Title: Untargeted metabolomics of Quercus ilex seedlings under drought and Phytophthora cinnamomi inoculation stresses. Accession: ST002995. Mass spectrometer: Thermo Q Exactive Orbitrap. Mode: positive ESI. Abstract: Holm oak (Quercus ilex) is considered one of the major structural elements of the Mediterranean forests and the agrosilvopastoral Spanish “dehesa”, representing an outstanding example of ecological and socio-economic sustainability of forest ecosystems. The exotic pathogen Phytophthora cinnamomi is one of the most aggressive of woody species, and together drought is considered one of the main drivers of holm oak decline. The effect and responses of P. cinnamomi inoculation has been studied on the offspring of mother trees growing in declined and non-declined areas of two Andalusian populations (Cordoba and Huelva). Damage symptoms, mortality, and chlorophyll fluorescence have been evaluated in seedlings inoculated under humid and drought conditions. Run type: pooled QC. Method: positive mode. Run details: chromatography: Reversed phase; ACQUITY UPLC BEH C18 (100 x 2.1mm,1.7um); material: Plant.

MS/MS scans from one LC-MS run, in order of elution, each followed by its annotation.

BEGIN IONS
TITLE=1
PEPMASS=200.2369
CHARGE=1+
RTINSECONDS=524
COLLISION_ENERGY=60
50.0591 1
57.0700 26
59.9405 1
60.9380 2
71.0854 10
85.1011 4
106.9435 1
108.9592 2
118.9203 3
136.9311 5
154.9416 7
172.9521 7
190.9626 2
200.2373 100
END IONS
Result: The ion is C13H30N+. Class: Organonitrogen compounds.
Peaks:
200.2373 = precursor
85.1011 = C6H13+
71.0854 = C5H11+
57.0700 = C4H9+

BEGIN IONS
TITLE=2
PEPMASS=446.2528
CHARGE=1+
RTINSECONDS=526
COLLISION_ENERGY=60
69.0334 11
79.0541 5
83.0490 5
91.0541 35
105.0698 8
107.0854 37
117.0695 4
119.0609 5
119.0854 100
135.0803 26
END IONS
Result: The ion is C25H36NO6+.
Peaks:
135.0803 = C9H11O+
119.0854 = C9H11+
117.0695 = C9H9+
107.0854 = C8H11+
105.0698 = C8H9+
91.0541 = C7H7+
83.0490 = C5H7O+
79.0541 = C6H7+
69.0334 = C4H5O+

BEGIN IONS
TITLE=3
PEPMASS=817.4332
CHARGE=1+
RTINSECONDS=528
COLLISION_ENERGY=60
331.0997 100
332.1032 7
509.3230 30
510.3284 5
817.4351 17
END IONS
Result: C42H66NaO14+; most likely C42H66O14 as [M+Na]+. No structure assigned. Class: Prenol lipids.
Peaks:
817.4351 = precursor
509.3230 = C30H46NaO5+
331.0997 = C12H20NaO9+

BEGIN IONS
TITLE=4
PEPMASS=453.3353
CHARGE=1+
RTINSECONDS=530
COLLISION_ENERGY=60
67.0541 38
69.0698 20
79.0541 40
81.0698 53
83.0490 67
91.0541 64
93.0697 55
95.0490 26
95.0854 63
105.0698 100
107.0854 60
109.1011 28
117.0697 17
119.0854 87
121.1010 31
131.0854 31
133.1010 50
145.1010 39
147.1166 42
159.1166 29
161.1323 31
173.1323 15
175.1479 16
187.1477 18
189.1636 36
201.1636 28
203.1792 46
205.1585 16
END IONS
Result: The ion is C30H45O3+. Class: Prenol lipids.
Peaks:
205.1585 = C14H21O+
203.1792 = C15H23+
201.1636 = C15H21+
189.1636 = C14H21+
187.1477 = C14H19+
175.1479 = C13H19+
173.1323 = C13H17+
161.1323 = C12H17+
159.1166 = C12H15+
147.1166 = C11H15+
145.1010 = C11H13+
133.1010 = C10H13+
131.0854 = C10H11+
121.1010 = C9H13+
119.0854 = C9H11+
117.0697 = C9H9+
109.1011 = C8H13+
107.0854 = C8H11+
105.0698 = C8H9+
95.0854 = C7H11+
95.0490 = C6H7O+
93.0697 = C7H9+
91.0541 = C7H7+
83.0490 = C5H7O+
81.0698 = C6H9+
79.0541 = C6H7+
69.0698 = C5H9+
67.0541 = C5H7+

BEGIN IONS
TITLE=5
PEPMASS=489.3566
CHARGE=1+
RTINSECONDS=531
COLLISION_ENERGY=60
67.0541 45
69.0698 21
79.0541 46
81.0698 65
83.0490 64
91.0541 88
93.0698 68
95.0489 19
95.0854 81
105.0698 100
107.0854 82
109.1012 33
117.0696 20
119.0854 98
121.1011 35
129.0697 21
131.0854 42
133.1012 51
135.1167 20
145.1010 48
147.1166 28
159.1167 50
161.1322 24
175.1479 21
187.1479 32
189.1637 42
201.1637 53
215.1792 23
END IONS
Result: The ion is C30H49O5+. Class: Prenol lipids.
Peaks:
215.1792 = C16H23+
201.1637 = C15H21+
189.1637 = C14H21+
187.1479 = C14H19+
175.1479 = C13H19+
161.1322 = C12H17+
159.1167 = C12H15+
147.1166 = C11H15+
145.1010 = C11H13+
135.1167 = C10H15+
133.1012 = C10H13+
131.0854 = C10H11+
129.0697 = C10H9+
121.1011 = C9H13+
119.0854 = C9H11+
117.0696 = C9H9+
109.1012 = C8H13+
107.0854 = C8H11+
105.0698 = C8H9+
95.0854 = C7H11+
95.0489 = C6H7O+
93.0698 = C7H9+
91.0541 = C7H7+
83.0490 = C5H7O+
81.0698 = C6H9+
79.0541 = C6H7+
69.0698 = C5H9+
67.0541 = C5H7+

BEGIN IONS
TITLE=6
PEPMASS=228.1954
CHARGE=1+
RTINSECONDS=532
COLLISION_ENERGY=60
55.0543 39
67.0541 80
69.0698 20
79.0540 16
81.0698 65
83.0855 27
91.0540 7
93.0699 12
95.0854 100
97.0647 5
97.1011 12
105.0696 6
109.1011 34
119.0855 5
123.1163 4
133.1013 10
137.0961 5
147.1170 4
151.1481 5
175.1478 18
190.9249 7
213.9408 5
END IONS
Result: The ion is C13H26NO2+.
Peaks:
175.1478 = C13H19+
151.1481 = C11H19+
147.1170 = C11H15+
133.1013 = C10H13+
123.1163 = C9H15+
119.0855 = C9H11+
109.1011 = C8H13+
105.0696 = C8H9+
97.1011 = C7H13+
97.0647 = C6H9O+
95.0854 = C7H11+
93.0699 = C7H9+
91.0540 = C7H7+
83.0855 = C6H11+
81.0698 = C6H9+
79.0540 = C6H7+
69.0698 = C5H9+
67.0541 = C5H7+
55.0543 = C4H7+

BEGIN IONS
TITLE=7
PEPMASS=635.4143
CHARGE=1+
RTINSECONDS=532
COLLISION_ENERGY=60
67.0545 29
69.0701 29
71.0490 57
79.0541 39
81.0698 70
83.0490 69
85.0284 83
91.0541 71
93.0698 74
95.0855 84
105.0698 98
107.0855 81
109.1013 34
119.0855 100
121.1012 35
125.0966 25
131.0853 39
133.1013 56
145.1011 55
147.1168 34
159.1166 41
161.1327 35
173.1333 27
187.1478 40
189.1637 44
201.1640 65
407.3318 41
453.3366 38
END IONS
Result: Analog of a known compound (C=C(C)C(O)CCC(C)(O)C1(O)CCC2(C)C1C(OC(C)=O)CC1C3(C)CCC(OC(=O)CC(=O)O)C(C)(C)C3CCC12C); mass difference +14.0157, +CH2. That gives C36H58O9 ([M+H]+). Treat the relationship as a lead only.
Peaks:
201.1640 = C15H21+
189.1637 = C14H21+
187.1478 = C14H19+
173.1333 = C13H17+
161.1327 = C12H17+
159.1166 = C12H15+
147.1168 = C11H15+
145.1011 = C11H13+
133.1013 = C10H13+
131.0853 = C10H11+
125.0966 = C8H13O+
121.1012 = C9H13+
119.0855 = C9H11+
109.1013 = C8H13+
107.0855 = C8H11+
105.0698 = C8H9+
95.0855 = C7H11+
93.0698 = C7H9+
91.0541 = C7H7+
83.0490 = C5H7O+
81.0698 = C6H9+
79.0541 = C6H7+
69.0701 = C5H9+
67.0545 = C5H7+

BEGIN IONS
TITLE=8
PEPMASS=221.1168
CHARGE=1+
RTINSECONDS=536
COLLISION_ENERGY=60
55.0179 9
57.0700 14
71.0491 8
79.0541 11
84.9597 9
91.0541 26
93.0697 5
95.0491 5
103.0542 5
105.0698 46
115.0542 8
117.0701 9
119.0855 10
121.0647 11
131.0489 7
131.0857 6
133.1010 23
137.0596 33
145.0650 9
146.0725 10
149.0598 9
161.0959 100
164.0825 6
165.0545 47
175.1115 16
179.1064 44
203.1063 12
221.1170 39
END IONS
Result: The ion is C13H17O3+.
Peaks:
221.1170 = precursor
203.1063 = C13H15O2+
179.1064 = C11H15O2+
175.1115 = C12H15O+
165.0545 = C9H9O3+
161.0959 = C11H13O+
149.0598 = C9H9O2+
146.0725 = C10H10O+•
145.0650 = C10H9O+
137.0596 = C8H9O2+
133.1010 = C10H13+
131.0857 = C10H11+
131.0489 = C9H7O+
121.0647 = C8H9O+
119.0855 = C9H11+
117.0701 = C9H9+
115.0542 = C9H7+
105.0698 = C8H9+
103.0542 = C8H7+
95.0491 = C6H7O+
93.0697 = C7H9+
91.0541 = C7H7+
79.0541 = C6H7+
71.0491 = C4H7O+
57.0700 = C4H9+
55.0179 = C3H3O+

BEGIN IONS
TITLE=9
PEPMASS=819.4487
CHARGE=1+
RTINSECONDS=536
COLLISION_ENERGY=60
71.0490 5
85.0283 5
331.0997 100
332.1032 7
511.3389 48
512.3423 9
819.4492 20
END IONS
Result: C42H68NaO14+; most likely C42H68O14 as [M+Na]+. No structure assigned. Class: Prenol lipids.
Peaks:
819.4492 = precursor
511.3389 = C30H48NaO5+
331.0997 = C12H20NaO9+
85.0283 = C4H5O2+
71.0490 = C4H7O+

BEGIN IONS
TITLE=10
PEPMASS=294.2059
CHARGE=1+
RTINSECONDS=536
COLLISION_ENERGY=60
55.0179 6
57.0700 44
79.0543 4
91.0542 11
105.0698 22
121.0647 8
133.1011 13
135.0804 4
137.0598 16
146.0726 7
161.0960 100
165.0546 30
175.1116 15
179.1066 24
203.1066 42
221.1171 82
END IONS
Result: The ion is C17H28NO3+.
Peaks:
221.1171 = C13H17O3+
179.1066 = C11H15O2+
175.1116 = C12H15O+
165.0546 = C9H9O3+
161.0960 = C11H13O+
137.0598 = C8H9O2+
135.0804 = C9H11O+
133.1011 = C10H13+
121.0647 = C8H9O+
105.0698 = C8H9+
91.0542 = C7H7+
79.0543 = C6H7+
57.0700 = C4H9+
55.0179 = C3H3O+

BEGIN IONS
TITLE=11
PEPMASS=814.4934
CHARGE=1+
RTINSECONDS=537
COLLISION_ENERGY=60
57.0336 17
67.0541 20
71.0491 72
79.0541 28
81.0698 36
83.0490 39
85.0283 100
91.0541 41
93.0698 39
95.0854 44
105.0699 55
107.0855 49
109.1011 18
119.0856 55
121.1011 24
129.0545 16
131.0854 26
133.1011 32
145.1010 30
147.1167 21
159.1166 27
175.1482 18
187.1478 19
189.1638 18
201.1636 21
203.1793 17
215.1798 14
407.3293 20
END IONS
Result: Level 3: related to the [M+NH4]+ ion of Hexopyranose, 1-O-[3-[(6-deoxyhexopyranosyl)oxy]-27-hydroxy-27,28-dioxours-12-en-28-yl]-, CC1CCC2(C(=O)OC3OC(CO)C(O)C(O)C3O)CCC3(C(=O)O)C(=CCC4C5(C)CCC(OC6OC(C)C(O)C(O)C6O)C(C)(C)C5CCC43C)C2C1C, with +H2 (+2.0157 Da). Formula C42H68O14, [M+NH4]+. The scaffold is a hypothesis.
Peaks:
203.1793 = C15H23+
201.1636 = C15H21+
189.1638 = C14H21+
187.1478 = C14H19+
175.1482 = C13H19+
159.1166 = C12H15+
147.1167 = C11H15+
145.1010 = C11H13+
133.1011 = C10H13+
131.0854 = C10H11+
121.1011 = C9H13+
119.0856 = C9H11+
109.1011 = C8H13+
107.0855 = C8H11+
105.0699 = C8H9+
95.0854 = C7H11+
93.0698 = C7H9+
91.0541 = C7H7+
85.0283 = C4H5O2+
83.0490 = C5H7O+
81.0698 = C6H9+
79.0541 = C6H7+
71.0491 = C4H7O+
67.0541 = C5H7+
57.0336 = C3H5O+

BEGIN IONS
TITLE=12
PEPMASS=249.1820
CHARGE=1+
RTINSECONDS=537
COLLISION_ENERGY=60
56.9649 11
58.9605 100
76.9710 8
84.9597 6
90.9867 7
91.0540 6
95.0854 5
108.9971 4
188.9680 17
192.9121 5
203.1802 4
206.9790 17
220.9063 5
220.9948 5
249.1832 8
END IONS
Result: Unassigned.

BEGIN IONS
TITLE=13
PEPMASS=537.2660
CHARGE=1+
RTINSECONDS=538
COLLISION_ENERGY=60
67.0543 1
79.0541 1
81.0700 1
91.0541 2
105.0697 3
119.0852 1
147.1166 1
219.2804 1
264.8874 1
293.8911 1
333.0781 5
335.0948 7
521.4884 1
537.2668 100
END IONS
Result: C26H42NaO10+; most likely C26H42O10 as [M+Na]+. No structure assigned. Class: Prenol lipids.
Peaks:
537.2668 = precursor
335.0948 = C11H20NaO10+
333.0781 = C11H18NaO10+
147.1166 = C11H15+
119.0852 = C9H11+
105.0697 = C8H9+
91.0541 = C7H7+
81.0700 = C6H9+
79.0541 = C6H7+
67.0543 = C5H7+

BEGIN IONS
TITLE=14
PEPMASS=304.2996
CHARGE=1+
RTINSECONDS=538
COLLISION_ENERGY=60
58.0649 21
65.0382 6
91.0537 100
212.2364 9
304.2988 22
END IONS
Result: Benzododecinium, CCCCCCCCCCCC[N+](C)(C)Cc1ccccc1 or a close isomer (C21H38N, [M]+). Class: Benzene and substituted derivatives.
Structure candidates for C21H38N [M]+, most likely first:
Benzododecinium, CCCCCCCCCCCC[N+](C)(C)Cc1ccccc1: 0.97
not listed: 0.03
Peaks:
304.2988 = precursor
212.2364 = C14H30N+
91.0537 = C7H7+
65.0382 = C5H5+
58.0649 = C3H8N+

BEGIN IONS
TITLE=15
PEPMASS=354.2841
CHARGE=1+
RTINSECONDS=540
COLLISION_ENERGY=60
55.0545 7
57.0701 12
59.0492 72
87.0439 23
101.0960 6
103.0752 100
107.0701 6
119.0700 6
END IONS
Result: C17H40NO6+; most likely C17H36O6 as [M+NH4]+. No structure assigned. Class: Organooxygen compounds.
Structure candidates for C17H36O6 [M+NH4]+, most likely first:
CCCCOCCOCCOCOCCOCCOCCCC: 0.42
not listed: 0.58
Peaks:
119.0700 = C5H11O3+
107.0701 = C4H11O3+
103.0752 = C5H11O2+
101.0960 = C6H13O+
87.0439 = C4H7O2+
59.0492 = C3H7O+
57.0701 = C4H9+
55.0545 = C4H7+

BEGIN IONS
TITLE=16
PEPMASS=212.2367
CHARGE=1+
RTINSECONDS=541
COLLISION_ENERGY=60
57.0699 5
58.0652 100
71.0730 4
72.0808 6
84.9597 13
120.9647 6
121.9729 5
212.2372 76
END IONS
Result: The ion is C14H30N+.
Structure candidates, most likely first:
CCCCCCCCC1CCC[N+]1(C)C as [M]+ (in silico): 0.11
CCCCCCCCCCC1C[N+]1(C)C as [M]+ (in silico): 0.05
1-(dimethylamino)dodecan-2-ol, CCCCCCCCCCC(O)CN(C)C as [M+H-H2O]+: 0.03
not listed: 0.81
Peaks:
212.2372 = precursor
72.0808 = C4H10N+
58.0652 = C3H8N+
57.0699 = C4H9+

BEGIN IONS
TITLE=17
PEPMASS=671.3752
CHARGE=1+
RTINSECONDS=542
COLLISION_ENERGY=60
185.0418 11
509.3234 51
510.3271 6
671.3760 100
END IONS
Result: C36H56NaO10+; most likely C36H56O10 as [M+Na]+. No structure assigned. Class: Prenol lipids.
Peaks:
671.3760 = precursor
509.3234 = C30H46NaO5+
185.0418 = C6H10NaO5+

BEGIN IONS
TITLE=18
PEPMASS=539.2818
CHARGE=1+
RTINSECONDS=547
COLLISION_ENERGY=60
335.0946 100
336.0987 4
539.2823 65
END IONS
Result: C26H44NaO10+; most likely C26H44O10 as [M+Na]+. No structure assigned. Class: Prenol lipids.
Structure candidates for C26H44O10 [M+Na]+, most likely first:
CC1CCC(C(C)(C)OC2OC(COC3OCC(O)C(O)C3O)C(O)C(O)C2O)CC2=C1CCC2C: 0.34
CC1=CCCC2(C)CCC(C(C)(C)OC3OC(COC4OCC(O)C(O)C4O)C(O)C(O)C3O)CC12 (in silico): 0.04
not listed: 0.62
Peaks:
539.2823 = precursor
335.0946 = C11H20NaO10+

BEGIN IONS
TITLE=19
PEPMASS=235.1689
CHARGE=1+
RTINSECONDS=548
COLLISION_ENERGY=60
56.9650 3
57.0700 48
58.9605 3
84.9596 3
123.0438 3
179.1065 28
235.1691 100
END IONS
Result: The ion is C15H23O2+.
Peaks:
235.1691 = precursor
179.1065 = C11H15O2+
123.0438 = C7H7O2+
57.0700 = C4H9+

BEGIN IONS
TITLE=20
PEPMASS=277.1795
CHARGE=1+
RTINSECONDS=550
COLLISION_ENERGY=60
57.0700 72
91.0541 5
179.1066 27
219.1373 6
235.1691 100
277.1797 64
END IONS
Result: The ion is C17H25O3+.
Peaks:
277.1797 = precursor
235.1691 = C15H23O2+
219.1373 = C14H19O2+
179.1066 = C11H15O2+
91.0541 = C7H7+
57.0700 = C4H9+

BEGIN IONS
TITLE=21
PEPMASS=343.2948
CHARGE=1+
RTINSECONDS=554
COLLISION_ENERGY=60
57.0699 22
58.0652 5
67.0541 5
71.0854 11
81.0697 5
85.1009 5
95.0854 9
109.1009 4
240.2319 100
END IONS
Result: Level 2: Lauramidopropyl betaine | C19H38N2O3 | [M+H]+ | CCCCCCCCCCCC(=O)NCCC[N+](C)(C)CC(=O)[O-] Chain isomers are possible. Belongs to Organic acids and derivatives > Carboxylic acids and derivatives.
Peaks:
240.2319 = C15H30NO+
109.1009 = C8H13+
95.0854 = C7H11+
85.1009 = C6H13+
81.0697 = C6H9+
71.0854 = C5H11+
67.0541 = C5H7+
58.0652 = C3H8N+
57.0699 = C4H9+

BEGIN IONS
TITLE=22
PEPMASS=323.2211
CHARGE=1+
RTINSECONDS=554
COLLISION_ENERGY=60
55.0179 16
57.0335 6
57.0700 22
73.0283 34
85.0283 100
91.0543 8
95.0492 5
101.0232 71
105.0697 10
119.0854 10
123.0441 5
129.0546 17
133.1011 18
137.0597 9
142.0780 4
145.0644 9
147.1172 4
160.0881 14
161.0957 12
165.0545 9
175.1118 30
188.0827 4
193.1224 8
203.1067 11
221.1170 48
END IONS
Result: C19H31O4+; most likely C19H30O4 as [M+H]+. No structure assigned.
Peaks:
221.1170 = C13H17O3+
193.1224 = C12H17O2+
175.1118 = C12H15O+
165.0545 = C9H9O3+
161.0957 = C11H13O+
160.0881 = C11H12O+•
147.1172 = C11H15+
145.0644 = C10H9O+
137.0597 = C8H9O2+
133.1011 = C10H13+
129.0546 = C6H9O3+
123.0441 = C7H7O2+
119.0854 = C9H11+
105.0697 = C8H9+
101.0232 = C4H5O3+
95.0492 = C6H7O+
91.0543 = C7H7+
85.0283 = C4H5O2+
73.0283 = C3H5O2+
57.0700 = C4H9+
57.0335 = C3H5O+
55.0179 = C3H3O+
